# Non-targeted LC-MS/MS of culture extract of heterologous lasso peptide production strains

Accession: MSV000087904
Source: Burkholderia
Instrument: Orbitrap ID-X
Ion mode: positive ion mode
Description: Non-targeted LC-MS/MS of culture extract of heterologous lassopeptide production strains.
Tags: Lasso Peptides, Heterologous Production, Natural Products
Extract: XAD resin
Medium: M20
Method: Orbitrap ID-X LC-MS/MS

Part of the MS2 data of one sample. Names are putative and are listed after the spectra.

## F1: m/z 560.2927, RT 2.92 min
[86.0963,11.00](C5H12N+) [140.0705,2.06] [185.0919,2.04] [199.1076,3.27] [203.1025,17.72](C8H15N2O4+) [217.1182,100.00](C9H17N2O4+)
[231.0975,27.93](C9H15N2O5+) [330.2021,4.34](C15H28N3O5+) [344.1811,3.33]
## F2: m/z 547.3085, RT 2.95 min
[72.0807,5.04](C4H10N+) [84.0444,4.34](C4H6NO+) [84.0808,12.11](C5H10N+) [86.0600,2.83] [86.0964,70.02](C5H12N+) [101.0711,2.86]
[105.0658,4.10](C3H9N2O2+) [110.0712,2.56] [127.0867,4.30](C6H11N2O+) [129.1023,4.13](C6H13N2O+) [130.0500,17.81](C5H8NO3+) [147.0765,49.76](C5H11N2O3+)
[153.1387,5.03](C9H17N2+) [170.0450,3.30] [171.0763,2.35] [173.1287,90.19](C8H17N2O2+) [181.1339,2.28] [199.0716,6.03](C8H11N2O4+)
[201.1237,44.85](C9H17N2O3+) [216.0984,7.54](C8H14N3O4+) [217.0824,19.25] [234.1089,100.00](C8H16N3O5+) [269.1870,3.78] [314.2081,13.55](C15H28N3O4+)
[329.1825,5.03](C14H25N4O5+) [347.1930,17.80](C14H27N4O6+) [383.2294,2.38] [401.2408,8.13]
## F3: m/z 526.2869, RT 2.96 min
[86.0963,11.37](C5H12N+) [141.1022,22.47](C7H13N2O+) [169.0973,15.27](C8H13N2O2+) [183.1495,2.64] [245.1136,100.00](C10H17N2O5+) [264.1712,2.67]
[282.1818,5.43](C14H24N3O3+) [342.1665,3.68] [358.1978,5.48](C16H28N3O6+) [526.2872,4.32](C24H40N5O8+ precursor)
## F4: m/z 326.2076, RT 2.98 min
[70.0650,100.00](C4H8N+) [86.0963,4.78](C5H12N+) [98.0600,2.47] [116.0706,14.33](C5H10NO2+) [183.1493,27.29](C10H19N2O+) [211.1442,4.59](C11H19N2O2+)
[229.1550,11.91](C11H21N2O3+ (C5H7NO lost))
## F5: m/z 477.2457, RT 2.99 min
[70.0651,6.63](C4H8N+) [86.0964,2.54] [110.0712,100.00](C5H8N3+) [116.0706,4.42](C5H10NO2+) [156.0768,4.75](C6H10N3O2+) [197.1285,4.01](C10H17N2O2+)
[235.1191,9.74](C11H15N4O2+) [253.1294,4.33] [334.1873,10.47](C16H24N5O3+) [362.1820,24.11](C17H24N5O4+) [380.1933,3.54](C17H26N5O5+ (C5H7NO lost)) [477.2447,8.09](C22H33N6O6+ precursor)
## F6: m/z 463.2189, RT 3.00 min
[70.0650,100.00](C4H8N+) [72.0807,2.44] [84.0443,2.07] [84.0806,2.14] [86.0963,9.08](C5H12N+) [98.0599,2.31]
[110.0711,4.34](C5H8N3+) [116.0706,3.97] [120.0807,51.71](C8H10N+) [129.1022,2.51] [141.1021,55.76](C7H13N2O+) [148.0604,7.10](C5H10NO4+)
[156.0767,2.94] [169.0972,26.20](C8H13N2O2+) [217.1338,30.96](C13H17N2O+) [235.0750,2.62] [235.1190,7.46](C11H15N4O2+) [245.1287,12.87](C14H17N2O2+)
[295.1291,25.54](C14H19N2O5+) [316.1651,6.54](C17H22N3O3+) [392.1818,10.25](C19H26N3O6+ (C3H5NO lost)) [463.2196,6.90](C22H31N4O7+ precursor)
## F7: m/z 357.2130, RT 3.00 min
[70.0650,100.00](C4H8N+) [84.0807,7.49](C5H10N+) [86.0963,6.53](C5H12N+) [127.0865,73.58](C6H11N2O+) [129.1022,13.33](C6H13N2O+) [132.1019,3.30]
[141.1022,5.70](C7H13N2O+) [155.0815,30.69](C7H11N2O2+) [169.0973,3.39] [183.1494,2.19] [198.1237,2.35] [203.1391,2.08]
[226.1190,9.31](C10H16N3O3+)
## F8: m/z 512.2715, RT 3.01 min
[70.0652,35.06](C4H8N+) [86.0965,5.57](C5H12N+) [127.0866,19.92](C6H11N2O+) [155.0815,12.84](C7H11N2O2+) [245.1130,100.00](C10H17N2O5+) [268.1657,2.10]
## F9: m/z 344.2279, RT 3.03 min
[69.0695,2.11] [70.0648,8.09] [74.0597,13.87] [84.0441,7.34] [86.0961,27.54] [87.0437,3.13]
[89.0593,100.00](C4H9O2+) [101.0706,2.47] [102.0546,10.13] [120.0651,12.12] [133.0856,41.26] [140.0703,9.25]
[168.0653,3.13] [177.1120,5.26](C8H17O4+) [185.0919,4.58] [197.1282,4.10] [203.1027,17.33] [231.0976,6.25]
[327.2021,2.41]
## F10: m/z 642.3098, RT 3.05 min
[84.0443,5.98](C4H6NO+) [84.0806,7.12](C5H10N+) [86.0599,11.32](C4H8NO+) [86.0963,37.04](C5H12N+) [115.0863,5.59](C5H11N2O+) [116.0705,9.06](C5H10NO2+)
[120.0806,9.33](C8H10N+) [127.0865,6.02](C6H11N2O+) [129.1022,7.42](C6H13N2O+) [136.0755,10.16](C8H10NO+) [155.0816,3.63] [167.0814,12.79](C8H11N2O2+)
[171.0766,6.27](C7H11N2O3+) [181.0971,4.46](C9H13N2O2+) [183.1492,4.58](C10H19N2O+) [184.1081,16.41](C8H14N3O2+) [189.0870,5.26](C7H13N2O4+) [195.0761,6.27](C9H11N2O3+)
[196.0605,6.02](C9H10NO4+) [212.1030,100.00](C9H14N3O3+) [213.0870,10.61](C9H13N2O4+) [215.1390,4.45](C10H19N2O3+) [226.1185,4.21](C10H16N3O3+) [230.1137,8.63]
[245.1129,4.87](C10H17N2O5+) [292.1294,6.54] [310.1398,7.39] [327.1660,88.09]
## F11: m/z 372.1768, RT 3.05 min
[70.0649,2.83] [84.0441,95.56](C4H6NO+) [86.0961,68.02](C5H12N+) [102.0547,49.34](C4H8NO2+) [113.0707,3.27] [129.0657,11.23](C5H9N2O2+)
[130.0497,61.82](C5H8NO3+) [141.0657,7.86](C6H9N2O2+) [148.0603,100.00](C5H10NO4+) [197.1286,59.57](C10H17N2O2+) [225.1237,3.52]
## F12: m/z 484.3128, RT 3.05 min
[70.0651,100.00](C4H8N+) [72.0807,23.18](C4H10N+) [84.0443,6.20](C4H6NO+) [84.0807,11.00](C5H10N+) [86.0599,4.25](C4H8NO+) [86.0963,14.29](C5H12N+)
[102.0548,2.95] [110.0713,5.44](C5H8N3+) [115.0867,2.24] [116.0706,4.46](C5H10NO2+) [127.0869,2.20] [129.1023,6.26](C6H13N2O+)
[141.1019,2.99] [169.1337,68.99](C9H17N2O+) [171.0763,2.43] [171.1494,9.15](C9H19N2O+) [173.1297,2.06] [183.1494,9.86](C10H19N2O+)
[187.1083,2.93] [189.1235,7.91](C8H17N2O3+) [197.1286,43.38](C10H17N2O2+) [199.1441,4.12](C10H19N2O2+) [213.1240,4.81](C10H17N2O3+) [215.1392,2.36]
[266.1143,4.27](C12H16N3O4+) [270.1462,2.15] [286.1768,66.02](C13H24N3O4+) [351.2031,8.42](C17H27N4O4+)
## F13: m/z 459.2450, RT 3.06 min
[69.0698,2.80] [70.0651,5.47](C4H8N+) [74.0601,5.99](C3H8NO+) [86.0964,42.99](C5H12N+) [116.0706,32.89](C5H10NO2+) [140.0706,9.87](C7H10NO2+)
[168.0657,6.32](C8H10NO3+) [170.0449,3.58] [185.0922,7.93](C8H13N2O3+) [203.1028,74.95](C8H15N2O4+) [213.0872,2.79] [229.1550,20.40](C11H21N2O3+)
[231.0978,100.00](C9H15N2O5+) [344.1817,9.83](C15H26N3O6+)
## F14: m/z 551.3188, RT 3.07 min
[86.0962,13.50](C5H12N+) [116.0704,8.18](C5H10NO2+) [180.1131,4.37](C9H14N3O+) [181.0970,4.05](C9H13N2O2+) [183.1490,5.34](C10H19N2O+) [207.1003,2.43]
[208.1079,23.80](C10H14N3O2+) [209.0921,5.76](C10H13N2O3+) [211.1441,5.14](C11H19N2O2+) [213.1233,100.00](C10H17N2O3+) [226.1186,6.84](C10H16N3O3+) [276.1709,6.92](C15H22N3O2+)
[321.1917,8.33] [322.1758,14.28](C16H24N3O4+) [326.2072,8.42](C16H28N3O4+) [339.2022,22.90](C16H27N4O4+) [533.3062,6.30](C26H41N6O6+ (H2O lost)) [551.3174,4.81](C26H43N6O7+ precursor)
## F15: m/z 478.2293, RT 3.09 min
[70.0651,68.12](C4H8N+) [72.0807,3.90] [84.0443,2.42] [84.0807,3.16] [86.0600,3.70] [86.0963,8.44](C5H12N+)
[87.0553,2.35] [104.0528,3.24] [110.0712,3.92] [116.0705,2.23] [120.0807,10.20](C8H10N+) [127.0865,58.50](C6H11N2O+)
[129.1021,4.43](C6H13N2O+) [155.0813,32.37](C7H11N2O2+) [162.0916,2.93] [187.1076,100.00](C8H15N2O3+) [189.0868,3.74] [207.1127,40.55](C11H15N2O2+)
[215.0815,2.18] [226.1183,4.61](C10H16N3O3+) [227.1025,4.72](C10H15N2O4+) [235.1075,4.54](C12H15N2O3+) [244.1290,77.83](C10H18N3O4+) [292.1290,3.33]
## F16: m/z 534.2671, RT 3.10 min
[72.0807,7.78](C4H10N+) [84.0444,2.06] [86.0600,2.44] [86.0964,9.55](C5H12N+) [110.0712,7.23](C5H8N3+) [116.0706,12.52](C5H10NO2+)
[128.1069,2.44] [129.1022,2.75] [133.0608,6.14](C4H9N2O3+) [176.0819,3.18] [185.1285,3.34] [195.1128,3.08]
[213.1234,8.97](C10H17N2O3+) [221.1034,14.89](C10H13N4O2+) [229.1545,2.08] [232.1296,2.81] [239.1389,3.71] [249.0983,54.59](C11H13N4O3+)
[249.1189,2.36] [260.1142,6.16](C12H14N5O2+) [278.1249,32.32](C12H16N5O3+) [306.1197,100.00](C13H16N5O4+) [373.1982,6.71] [391.2089,26.88](C18H27N6O4+)
[401.1924,2.78] [419.2035,51.17](C19H27N6O5+) [534.2659,6.83](C24H36N7O7+ precursor)
## F17: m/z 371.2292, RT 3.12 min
[70.0649,100.00](C4H8N+) [72.0805,5.15] [84.0441,3.96] [84.0805,4.71](C5H10N+) [86.0961,10.25] [129.1020,4.80](C6H13N2O+)
[132.1017,5.07] [141.1020,59.33](C7H13N2O+) [169.0972,32.40](C8H13N2O2+) [203.1390,5.77](C9H19N2O3+) [240.1348,6.40] [300.1926,9.47](C14H26N3O4+ (C3H5NO lost))
## F18: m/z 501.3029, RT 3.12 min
[69.0699,2.43] [84.0807,9.64](C5H10N+) [86.0964,100.00](C5H12N+) [129.1022,57.62](C6H13N2O+) [143.1178,14.01](C7H15N2O+) [157.1334,13.85](C8H17N2O+)
[171.1127,3.25] [185.1284,10.40](C9H17N2O2+) [186.0873,7.12](C7H12N3O3+) [197.1282,3.17] [197.1648,2.25] [200.1393,5.63](C9H18N3O2+)
[203.1390,9.97](C9H19N2O3+) [225.1961,4.15](C13H25N2O+) [228.1343,11.04](C10H18N3O3+) [242.1499,5.26](C11H20N3O3+) [253.1912,4.29](C14H25N2O2+) [254.1499,2.53]
[271.1765,28.52](C12H23N4O3+) [299.1713,26.15](C13H23N4O4+) [299.2078,2.60] [317.1815,6.11](C13H25N4O5+) [331.2336,4.36](C15H31N4O4+) [367.2332,2.61]
[384.2602,13.89](C18H34N5O4+) [394.2810,3.44] [412.2518,5.81] [412.2952,5.53]
## F19: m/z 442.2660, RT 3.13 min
[70.0650,100.00](C4H8N+) [72.0807,27.32](C4H10N+) [84.0443,2.03] [84.0806,2.32] [86.0963,19.31](C5H12N+) [110.0711,2.62]
[116.0704,15.10](C5H10NO2+) [117.0657,2.81] [117.0740,4.53] [126.0660,7.24](C5H8N3O+) [127.0864,25.54](C6H11N2O+) [129.1021,5.33](C6H13N2O+)
[143.1178,14.26](C7H15N2O+) [145.0606,2.48] [155.0813,23.18](C7H11N2O2+) [169.1334,78.08](C9H17N2O+) [171.1128,5.65](C8H15N2O2+) [189.1234,6.30](C8H17N2O3+)
[197.1283,24.16](C10H17N2O2+) [226.1550,4.46](C11H20N3O2+) [229.1548,5.62](C11H21N2O3+) [246.1448,2.80] [254.1499,30.76](C12H20N3O3+) [339.2388,11.27](C17H31N4O3+)
[343.1975,2.04] [345.2138,2.02] [367.2337,4.45](C18H31N4O4+ (C2H5NO2 lost)) [442.2665,4.98](C20H36N5O6+ precursor)
## F20: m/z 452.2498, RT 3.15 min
[70.0650,100.00](C4H8N+) [72.0807,34.13](C4H10N+) [84.0444,8.05](C4H6NO+) [84.0806,26.71](C5H10N+) [86.0963,31.71](C5H12N+) [98.0964,8.51](C6H12N+)
[99.0552,46.44](C4H7N2O+) [110.0712,13.10](C5H8N3+) [116.0704,8.08](C5H10NO2+) [120.0807,13.83](C8H10N+) [129.1022,7.62](C6H13N2O+) [136.0758,18.27](C8H10NO+)
[167.1545,16.08](C10H19N2+) [168.1134,71.68](C8H14N3O+) [179.0818,37.89](C9H11N2O2+) [192.1022,7.36](C11H14NO2+) [195.1495,10.50](C11H19N2O+) [196.1084,31.54](C9H14N3O2+)
[213.1239,6.74](C10H17N2O3+) [223.1444,6.93](C12H19N2O2+) [224.1037,92.97](C10H14N3O3+) [229.1554,40.53](C11H21N2O3+) [241.1556,9.27](C12H21N2O3+) [247.1090,7.24]
[276.1356,16.58](C16H20O4+•) [282.1440,6.18](C13H20N3O4+) [309.1461,49.34](C18H19N3O2+•) [452.2504,9.84](C21H34N5O6+ precursor)
## F21: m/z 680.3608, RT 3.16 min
[86.0598,3.14] [86.0963,9.11](C5H12N+) [98.0598,2.30] [126.0548,2.01] [180.1131,3.66] [181.0971,3.49]
[183.1490,3.67] [195.1127,2.12] [208.1079,15.33](C10H14N3O2+) [209.0920,3.82] [211.1440,3.55] [226.1185,5.22](C10H16N3O3+)
[245.1130,40.48](C10H17N2O5+) [276.1707,6.18](C15H22N3O2+) [321.1919,7.34] [322.1757,11.12](C16H24N3O4+) [324.1549,2.20] [339.2021,12.40]
[342.1654,100.00](C15H24N3O6+) [391.2339,2.35] [419.2278,3.17] [455.2488,5.51](C21H35N4O7+) [662.3475,6.96](C31H48N7O9+ (H2O lost)) [680.3549,6.89](C31H50N7O10+ precursor)
## F22: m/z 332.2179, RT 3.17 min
[69.0696,6.72](C5H9+) [70.0648,48.61](C4H8N+) [72.0805,36.89](C4H10N+) [74.0597,34.28](C3H8NO+) [84.0441,18.09](C4H6NO+) [84.0805,5.41](C5H10N+)
[86.0961,93.16](C5H12N+) [101.0706,18.04](C4H9N2O+) [110.0711,2.58] [118.0862,4.17](C5H12NO2+) [120.0805,17.99](C8H10N+) [128.1068,10.96](C7H14NO+)
[129.1020,8.58](C6H13N2O+) [130.0649,6.90](C9H8N+) [142.1225,13.67](C8H16NO+) [146.0598,3.86] [152.1066,3.36] [155.1177,3.42]
[158.0599,5.50](C10H8NO+) [173.1284,100.00](C8H17N2O2+) [175.0866,10.37](C10H11N2O+) [181.0609,3.39] [187.1442,15.15](C9H19N2O2+) [201.1237,7.64](C9H17N2O3+)
[215.1393,4.45](C10H19N2O3+) [219.1342,14.84](C9H19N2O4+) [221.0922,3.64] [231.0978,3.26]

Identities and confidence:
F1 (560.2927): C24H42N5O10+; most likely C24H41N5O10 as [M+H]+. No structure assigned. Likely class: Polypeptides. (p = 0.98).
Candidates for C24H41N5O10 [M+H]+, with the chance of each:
- CCC(C)C(NC(=O)C(CCC(=O)O)NC(=O)C(N)C(C)O)C(=O)N1CCCC1C(=O)NC(C(=O)O)C(C)O (in silico) (0.12)
- CC(C)CC(NC(=O)C(CCC(=O)O)NC(=O)C(N)C(C)O)C(=O)N1CCCC1C(=O)NC(C(=O)O)C(C)O (in silico) (0.07)
- other (0.81)
F2 (547.3085): C23H43N6O9+; most likely C23H42N6O9 as [M+H]+. No structure assigned. (p = 0.96)
F3 (526.2869): C24H40N5O8+; most likely C24H39N5O8 as [M+H]+. No structure assigned. Likely class: Polypeptides.
F4 (326.2076): C16H28N3O4+; most likely C16H27N3O4 as [M+H]+. No structure assigned.
Candidates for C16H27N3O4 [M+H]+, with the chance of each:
- Pro-Ile-Pro, CCC(C)C(NC(=O)C1CCCN1)C(=O)N1CCCC1C(=O)O (0.16)
- Ile-Pro-Pro, CCC(C)C(N)C(=O)N1CCCC1C(=O)N1CCCC1C(=O)O (0.08)
- Pro-Leu-Pro, CC(C)CC(NC(=O)C1CCCN1)C(=O)N1CCCC1C(=O)O (0.07)
- other (0.69)
F5 (477.2457): Level 3: related to the [M+H]+ ion of Pglu-his-pro, O=C1CCC(C(=O)NC(Cc2cnc[nH]2)C(=O)N2CCCC2C(=O)O)N1, with +C6H11NO (+113.0841 Da). (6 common, 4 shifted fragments) Formula C22H32N6O6, [M+H]+. The scaffold is a hypothesis.
F6 (463.2189): C22H31N4O7+; most likely C22H30N4O7 as [M+H]+. No structure assigned. Likely class: Polypeptides. (p = 0.95).
Candidates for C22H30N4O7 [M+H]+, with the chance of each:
- CC(NC(=O)C1CCCN1C(=O)C(N)Cc1ccccc1)C(=O)NC(CCC(=O)O)C(=O)O (in silico) (0.22)
- other (0.78)
F7 (357.2130): C16H29N4O5+; most likely C16H28N4O5 as [M+H]+. No structure assigned. Likely class: Polypeptides. (p = 0.96).
Candidates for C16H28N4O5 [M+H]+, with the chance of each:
- CC(C)CC(NC(=O)C(C)NC(=O)CNC(=O)C1CCCN1)C(=O)O (in silico) (0.12)
- CCC(C)C(NC(=O)C(C)NC(=O)CNC(=O)C1CCCN1)C(=O)O (in silico) (0.06)
- other (0.82)
F8 (512.2715): Ion formula C23H38N5O8+; adduct and structure open. Likely class: Polypeptides. (p = 1.00)
F9 (344.2279): Ion formula C14H34NO8+; adduct and structure open. Likely class: Organooxygen compounds. (p = 1.00)
F10 (642.3098): C27H44N7O11+; most likely C27H43N7O11 as [M+H]+. No structure assigned. Likely class: Polypeptides.
F11 (372.1768): C16H26N3O7+; most likely C16H25N3O7 as [M+H]+. No structure assigned. Likely class: Polypeptides.
Candidates, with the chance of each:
- CC(C)CC(NC(=O)C1CCC(=O)N1)C(=O)NC(CCC(=O)O)C(=O)O as [M+H]+ (in silico) (0.15)
- Glu-Leu-Glu, CC(C)CC(NC(=O)C(N)CCC(=O)O)C(=O)NC(CCC(=O)O)C(=O)O as [M+H-H2O]+ (0.10)
- other (0.75)
F12 (484.3128): C23H42N5O6+; most likely C23H41N5O6 as [M+H]+. No structure assigned. Likely class: Polypeptides. (p = 0.96)
F13 (459.2450): C20H35N4O8+; most likely C20H34N4O8 as [M+H]+. No structure assigned.
Candidates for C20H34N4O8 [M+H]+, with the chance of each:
- CCC(C)C(NC(=O)C(CCC(=O)O)NC(=O)C(N)C(C)O)C(=O)N1CCCC1C(=O)O (in silico) (0.06)
- CC(C)CC(NC(=O)C(CCC(=O)O)NC(=O)C(N)C(C)O)C(=O)N1CCCC1C(=O)O (in silico) (0.06)
- other (0.88)
F14 (551.3188): C26H43N6O7+; most likely C26H42N6O7 as [M+H]+. No structure assigned.
Candidates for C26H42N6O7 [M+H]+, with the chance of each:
- CC(C)CC(NC(=O)C1CCCN1C(=O)C(N)CCC(N)=O)C(=O)N1CCCC1C(=O)N1CCCC1C(=O)O (in silico) (0.08)
- CCC(C)C(NC(=O)C(CCC(N)=O)NC(=O)C1CCCN1)C(=O)N1CCCC1C(=O)N1CCCC1C(=O)O (in silico) (0.03)
- CCC(C)C(NC(=O)C1CCCN1C(=O)C(N)CCC(N)=O)C(=O)N1CCCC1C(=O)N1CCCC1C(=O)O (in silico) (0.03)
- other (0.86)
F15 (478.2293): C22H32N5O7+; most likely C22H31N5O7 as [M+H]+. No structure assigned. Likely class: Polypeptides.
Candidates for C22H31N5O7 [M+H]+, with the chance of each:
- CC(NC(=O)C1CCCN1C(=O)CNC(=O)C(Cc1ccccc1)NC(=O)C(N)CO)C(=O)O (in silico) (0.18)
- other (0.82)
F16 (534.2671): C24H36N7O7+; most likely C24H35N7O7 as [M+H]+. No structure assigned. Likely class: Polypeptides.
Candidates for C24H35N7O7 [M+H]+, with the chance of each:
- CCC(C)C(NC(=O)CNC(=O)C(Cc1cnc[nH]1)NC(=O)C1CCC(=O)N1)C(=O)N1CCCC1C(=O)O (in silico) (0.07)
- CC(C)CC(NC(=O)CNC(=O)C(Cc1cnc[nH]1)NC(=O)C1CCC(=O)N1)C(=O)N1CCCC1C(=O)O (in silico) (0.03)
- other (0.90)
F17 (371.2292): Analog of alanylprolyllysine (CC(N)C(=O)N1CCCC1C(=O)NC(CCCCN)C(=O)O); mass difference +56.0262, +C3H4O. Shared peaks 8, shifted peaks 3. Ion C17H31N4O5+, neutral C17H30N4O5. The formula is firmer than the structure.
F18 (501.3029): C22H41N6O7+; most likely C22H40N6O7 as [M+H]+. No structure assigned. (p = 0.96)
F19 (442.2660): C20H36N5O6+; most likely C20H35N5O6 as [M+H]+. No structure assigned. Likely class: Polypeptides.
Candidates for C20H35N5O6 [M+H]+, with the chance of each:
- CC(C)CC(NC(=O)CNC(=O)C(NC(=O)C1CCCN1)C(C)C)C(=O)NCC(=O)O (in silico) (0.09)
- CCC(C)C(NC(=O)CNC(=O)C(NC(=O)C1CCCN1)C(C)C)C(=O)NCC(=O)O (in silico) (0.03)
- other (0.88)
F20 (452.2498): C21H34N5O6+; most likely C21H33N5O6 as [M+H]+. No structure assigned.
F21 (680.3608): C31H50N7O10+; most likely C31H49N7O10 as [M+H]+. No structure assigned.
F22 (332.2179): C15H30N3O5+; most likely C15H29N3O5 as [M+H]+. No structure assigned. (p = 0.95)
